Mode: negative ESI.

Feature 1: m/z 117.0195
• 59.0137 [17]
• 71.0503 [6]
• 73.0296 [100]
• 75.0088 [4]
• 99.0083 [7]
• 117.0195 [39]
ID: The ion is C4H5O4-. Confidence 1.00. Elutes at 15.4 min. Collision energy 40.
Fragment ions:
- m/z 117.0195 C4H5O4- (precursor)
- m/z 99.0083 C4H3O3- (loss of H2O)
- m/z 73.0296 C3H5O2- (loss of CO2)
- m/z 59.0137 C2H3O2- (loss of C2H2O2)

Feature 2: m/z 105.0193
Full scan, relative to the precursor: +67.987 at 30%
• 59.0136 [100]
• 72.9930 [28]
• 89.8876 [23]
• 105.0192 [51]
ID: The ion is C3H5O4-. Confidence 1.00. Elutes at 15.4 min. Collision energy 40.
Fragment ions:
- m/z 105.0192 C3H5O4- (precursor)
- m/z 72.9930 C2HO3- (loss of CH4O)
- m/z 59.0136 C2H3O2- (loss of CH2O2)

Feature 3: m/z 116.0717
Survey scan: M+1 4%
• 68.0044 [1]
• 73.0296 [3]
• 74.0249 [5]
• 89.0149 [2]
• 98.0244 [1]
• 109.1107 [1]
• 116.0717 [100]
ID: The ion is C5H10NO2-. Confidence 0.95. Elutes at 15.3 min. Collision energy 40.
Fragment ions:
- m/z 116.0717 C5H10NO2- (precursor)
- m/z 74.0249 C2H4NO2- (loss of C3H6)
- m/z 73.0296 C3H5O2- (loss of C2H5N)

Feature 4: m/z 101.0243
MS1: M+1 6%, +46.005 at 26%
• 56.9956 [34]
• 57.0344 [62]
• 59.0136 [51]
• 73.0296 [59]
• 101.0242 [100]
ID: Ion C4H5O3-, likely [M-H]- of C4H6O3; structure open. Confidence 0.99. Elutes at 14.9 min. Collision energy 40.
Fragment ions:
- m/z 101.0242 C4H5O3- (precursor)
- m/z 73.0296 C3H5O2- (loss of CO)
- m/z 59.0136 C2H3O2- (loss of C2H2O)
- m/z 57.0344 C3H5O- (loss of CO2)

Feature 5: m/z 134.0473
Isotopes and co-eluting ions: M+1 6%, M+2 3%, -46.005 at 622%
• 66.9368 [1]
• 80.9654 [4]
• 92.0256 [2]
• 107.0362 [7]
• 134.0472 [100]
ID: The ion is C5H4N5-. Confidence 1.00. Elutes at 14.9 min. Collision energy 40.
Fragment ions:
- m/z 134.0472 C5H4N5- (precursor)
- m/z 107.0362 C4H3N4- (loss of HCN)
- m/z 92.0256 C4H2N3- (loss of CH2N2)

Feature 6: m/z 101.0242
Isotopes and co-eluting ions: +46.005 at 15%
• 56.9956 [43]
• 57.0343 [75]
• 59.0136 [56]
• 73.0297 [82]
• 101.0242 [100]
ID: Ion C4H5O3-, likely [M-H]- of C4H6O3; structure open. Confidence 0.99. Elutes at 15.1 min. Collision energy 40.
Fragment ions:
- m/z 101.0242 C4H5O3- (precursor)
- m/z 73.0297 C3H5O2- (loss of CO)
- m/z 59.0136 C2H3O2- (loss of C2H2O)
- m/z 57.0343 C3H5O- (loss of CO2)

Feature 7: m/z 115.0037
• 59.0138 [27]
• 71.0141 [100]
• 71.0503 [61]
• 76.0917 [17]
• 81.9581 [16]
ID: The ion is C4H3O4-. Confidence 1.00. Elutes at 15.2 min. Collision energy 40.
Fragment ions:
- m/z 71.0141 C3H3O2- (loss of CO2)
- m/z 59.0138 C2H3O2- (loss of C2O2)

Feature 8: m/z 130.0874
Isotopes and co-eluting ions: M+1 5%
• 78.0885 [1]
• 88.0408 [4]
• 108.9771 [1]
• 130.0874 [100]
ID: The ion is C6H12NO2-. Confidence 0.98. Elutes at 15.3 min. Collision energy 40.
Fragment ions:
- m/z 130.0874 C6H12NO2- (precursor)
- m/z 88.0408 C3H6NO2- (loss of C3H6)

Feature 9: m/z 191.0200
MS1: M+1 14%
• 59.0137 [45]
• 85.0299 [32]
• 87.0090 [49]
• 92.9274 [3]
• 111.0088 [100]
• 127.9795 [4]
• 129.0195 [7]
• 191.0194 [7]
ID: Level 2: Citric acid | C6H8O7 | [M-H]- | O=C(O)CC(O)(CC(=O)O)C(=O)O Isomers are not excluded. Elutes at 15.0 min. Collision energy 40.
Fragment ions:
- m/z 191.0194 C6H7O7- (precursor)
- m/z 129.0195 C5H5O4- (loss of CH2O3)
- m/z 111.0088 C5H3O3- (loss of CH4O4)
- m/z 87.0090 C3H3O3- (loss of C3H4O4)
- m/z 85.0299 C4H5O2- (loss of C2H2O5)
- m/z 59.0137 C2H3O2- acetate or sugar cross-ring ion

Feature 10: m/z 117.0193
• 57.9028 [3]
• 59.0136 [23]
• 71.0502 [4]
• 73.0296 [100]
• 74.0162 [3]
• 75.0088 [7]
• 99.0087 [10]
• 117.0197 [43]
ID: The ion is C4H5O4-. Confidence 1.00. Elutes at 15.0 min. Collision energy 40.
Fragment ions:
- m/z 117.0197 C4H5O4- (precursor)
- m/z 99.0087 C4H3O3- (loss of H2O)
- m/z 75.0088 C2H3O3- (loss of C2H2O)
- m/z 73.0296 C3H5O2- (loss of CO2)
- m/z 59.0136 C2H3O2- (loss of C2H2O2)

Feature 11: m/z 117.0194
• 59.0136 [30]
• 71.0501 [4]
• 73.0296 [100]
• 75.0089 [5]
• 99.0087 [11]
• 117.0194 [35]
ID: The ion is C4H5O4-. Confidence 1.00. Elutes at 15.2 min. Collision energy 40.
Fragment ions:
- m/z 117.0194 C4H5O4- (precursor)
- m/z 99.0087 C4H3O3- (loss of H2O)
- m/z 75.0089 C2H3O3- (loss of C2H2O)
- m/z 73.0296 C3H5O2- (loss of CO2)
- m/z 59.0136 C2H3O2- (loss of C2H2O2)

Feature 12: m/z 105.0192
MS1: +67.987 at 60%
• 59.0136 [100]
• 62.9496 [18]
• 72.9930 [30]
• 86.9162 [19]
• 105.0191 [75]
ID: The ion is C3H5O4-. Confidence 1.00. Elutes at 14.9 min. Collision energy 40.
Fragment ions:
- m/z 105.0191 C3H5O4- (precursor)
- m/z 72.9930 C2HO3- (loss of CH4O)
- m/z 59.0136 C2H3O2- (loss of CH2O2)

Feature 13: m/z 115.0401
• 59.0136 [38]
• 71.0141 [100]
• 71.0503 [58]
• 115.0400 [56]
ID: Ion C5H7O3-, likely [M-H]- of C5H8O3; structure open. Confidence 0.95. Elutes at 15.2 min. Collision energy 40.
Candidates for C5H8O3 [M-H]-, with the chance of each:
- 5-oxopentanoate, O=CCCCC(=O)O: 0.22
- none of these: 0.78
Fragment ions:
- m/z 115.0400 C5H7O3- (precursor)
- m/z 71.0503 C4H7O- (loss of CO2)
- m/z 71.0141 C3H3O2- (loss of C2H4O)
- m/z 59.0136 C2H3O2- (loss of C3H4O)

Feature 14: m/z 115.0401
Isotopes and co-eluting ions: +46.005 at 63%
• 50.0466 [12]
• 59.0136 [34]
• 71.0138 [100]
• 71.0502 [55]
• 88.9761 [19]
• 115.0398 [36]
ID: Ion C5H7O3-, likely [M-H]- of C5H8O3; structure open. Confidence 0.97. Elutes at 15.4 min. Collision energy 40.
Candidates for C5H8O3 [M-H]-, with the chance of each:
- 5-oxopentanoate, O=CCCCC(=O)O: 0.34
- 4-methyloxetane-2-carboxylic acid, CC1CC(C(=O)O)O1: 0.11
- 2-(3-methyloxiran-2-yl)acetic acid, CC1OC1CC(=O)O (in silico): 0.03
- none of these: 0.52
Fragment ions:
- m/z 115.0398 C5H7O3- (precursor)
- m/z 71.0502 C4H7O- (loss of CO2)
- m/z 71.0138 C3H3O2- (loss of C2H4O)
- m/z 59.0136 C2H3O2- (loss of C3H4O)

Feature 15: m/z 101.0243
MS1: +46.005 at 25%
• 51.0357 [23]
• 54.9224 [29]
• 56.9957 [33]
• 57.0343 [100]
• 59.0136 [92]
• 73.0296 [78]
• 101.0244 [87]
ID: Ion C4H5O3-, likely [M-H]- of C4H6O3; structure open. Confidence 0.97. Elutes at 15.3 min. Collision energy 40.
Fragment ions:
- m/z 101.0244 C4H5O3- (precursor)
- m/z 73.0296 C3H5O2- (loss of CO)
- m/z 59.0136 C2H3O2- (loss of C2H2O)
- m/z 57.0343 C3H5O- (loss of CO2)

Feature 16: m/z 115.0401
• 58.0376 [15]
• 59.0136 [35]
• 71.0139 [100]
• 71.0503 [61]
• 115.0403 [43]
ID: Ion C5H7O3-, likely [M-H]- of C5H8O3; structure open. Confidence 0.94. Elutes at 15.0 min. Collision energy 40.
Candidates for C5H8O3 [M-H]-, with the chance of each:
- 5-oxopentanoate, O=CCCCC(=O)O: 0.22
- none of these: 0.78
Fragment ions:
- m/z 115.0403 C5H7O3- (precursor)
- m/z 71.0503 C4H7O- (loss of CO2)
- m/z 71.0139 C3H3O2- (loss of C2H4O)
- m/z 59.0136 C2H3O2- (loss of C3H4O)

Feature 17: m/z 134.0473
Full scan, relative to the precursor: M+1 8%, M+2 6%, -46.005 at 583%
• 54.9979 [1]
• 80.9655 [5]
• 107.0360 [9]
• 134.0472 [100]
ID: The ion is C5H4N5-. Confidence 0.95. Elutes at 15.1 min. Collision energy 40.
Fragment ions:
- m/z 134.0472 C5H4N5- (precursor)
- m/z 107.0360 C4H3N4- (loss of HCN)

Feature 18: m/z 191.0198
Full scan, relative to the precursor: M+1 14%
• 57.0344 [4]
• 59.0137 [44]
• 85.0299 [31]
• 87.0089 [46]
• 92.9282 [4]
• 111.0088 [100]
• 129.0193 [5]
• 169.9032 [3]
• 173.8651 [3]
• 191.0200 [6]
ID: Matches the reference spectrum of Citric acid. Formula C6H8O7, ion [M-H]-, structure O=C(O)CC(O)(CC(=O)O)C(=O)O. No standard was run, so an isomer is possible. Elutes at 15.2 min. Collision energy 40.
Fragment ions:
- m/z 191.0200 C6H7O7- (precursor)
- m/z 129.0193 C5H5O4- (loss of CH2O3)
- m/z 111.0088 C5H3O3- (loss of CH4O4)
- m/z 87.0089 C3H3O3- (loss of C3H4O4)
- m/z 85.0299 C4H5O2- (loss of C2H2O5)
- m/z 59.0137 C2H3O2- acetate or sugar cross-ring ion
- m/z 57.0344 C3H5O- (loss of C3H2O6)

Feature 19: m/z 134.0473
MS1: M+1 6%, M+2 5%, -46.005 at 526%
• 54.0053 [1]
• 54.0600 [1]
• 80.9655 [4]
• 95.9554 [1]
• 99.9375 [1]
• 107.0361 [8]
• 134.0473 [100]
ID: The ion is C5H4N5-. Confidence 0.95. Elutes at 15.3 min. Collision energy 40.
Fragment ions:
- m/z 134.0473 C5H4N5- (precursor)
- m/z 107.0361 C4H3N4- (loss of HCN)

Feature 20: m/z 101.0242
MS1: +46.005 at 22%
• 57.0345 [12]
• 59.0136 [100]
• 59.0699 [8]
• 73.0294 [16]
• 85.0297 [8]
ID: Ion C4H5O3-, likely [M-H]- of C4H6O3; structure open. Confidence 0.98. Elutes at 15.1 min. Collision energy 40.
Candidates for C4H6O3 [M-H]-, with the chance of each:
- Acetic anhydride, CC(=O)OC(C)=O: 0.20
- 3,4-dihydroxybut-3-en-2-one, CC(=O)C(O)=CO: 0.17
- Methyl pyruvate, COC(=O)C(C)=O: 0.04
- none of these: 0.59
Fragment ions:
- m/z 73.0294 C3H5O2- (loss of CO)
- m/z 59.0136 C2H3O2- (loss of C2H2O)
- m/z 57.0345 C3H5O- (loss of CO2)

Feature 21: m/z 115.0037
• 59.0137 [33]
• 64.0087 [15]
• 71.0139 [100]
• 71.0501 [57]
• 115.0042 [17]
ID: The ion is C4H3O4-. Confidence 1.00. Elutes at 15.0 min. Collision energy 40.
Fragment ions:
- m/z 115.0042 C4H3O4- (precursor)
- m/z 71.0139 C3H3O2- (loss of CO2)
- m/z 59.0137 C2H3O2- (loss of C2O2)

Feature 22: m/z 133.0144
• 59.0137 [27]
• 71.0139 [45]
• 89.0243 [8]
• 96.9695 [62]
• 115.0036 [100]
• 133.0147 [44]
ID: The ion is C4H5O5-. Confidence 1.00. Elutes at 15.2 min. Collision energy 40.
Fragment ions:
- m/z 133.0147 C4H5O5- (precursor)
- m/z 115.0036 C4H3O4- (loss of H2O)
- m/z 89.0243 C3H5O3- (loss of CO2)
- m/z 71.0139 C3H3O2- (loss of CH2O3)
- m/z 59.0137 C2H3O2- (loss of C2H2O3)

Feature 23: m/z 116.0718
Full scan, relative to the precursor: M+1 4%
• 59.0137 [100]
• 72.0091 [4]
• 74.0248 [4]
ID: The ion is C5H10NO2-. Confidence 1.00. Elutes at 15.2 min. Collision energy 40.
Fragment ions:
- m/z 74.0248 C2H4NO2- (loss of C3H6)
- m/z 59.0137 C2H3O2- (loss of C3H7N)

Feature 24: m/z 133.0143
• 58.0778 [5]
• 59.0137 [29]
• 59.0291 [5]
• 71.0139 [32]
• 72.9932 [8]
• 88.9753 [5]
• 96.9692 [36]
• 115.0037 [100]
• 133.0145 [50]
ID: The ion is C4H5O5-. Confidence 1.00. Elutes at 15.0 min. Collision energy 40.
Fragment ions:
- m/z 133.0145 C4H5O5- (precursor)
- m/z 115.0037 C4H3O4- (loss of H2O)
- m/z 72.9932 C2HO3- (loss of C2H4O2)
- m/z 71.0139 C3H3O2- (loss of CH2O3)
- m/z 59.0137 C2H3O2- (loss of C2H2O3)

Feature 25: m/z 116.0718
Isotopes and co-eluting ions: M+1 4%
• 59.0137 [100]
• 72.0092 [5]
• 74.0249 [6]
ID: The ion is C5H10NO2-. Confidence 1.00. Elutes at 15.0 min. Collision energy 40.
Fragment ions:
- m/z 74.0249 C2H4NO2- (loss of C3H6)
- m/z 72.0092 C2H2NO2- (loss of C3H8)
- m/z 59.0137 C2H3O2- (loss of C3H7N)

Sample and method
Organism or sample type: Homo sapiens
Instrument: Thermo Q Exactive Plus Orbitrap
Study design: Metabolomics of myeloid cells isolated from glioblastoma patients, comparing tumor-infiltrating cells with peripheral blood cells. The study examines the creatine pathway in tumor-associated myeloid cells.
Material: tumor-infiltrating myeloid cells
Clinical group: glioblastoma
This injection: chromatography: HILIC; Water''s Xbridge amide (100 x 3mm, 3.5 um); treatment: Tumor
Study: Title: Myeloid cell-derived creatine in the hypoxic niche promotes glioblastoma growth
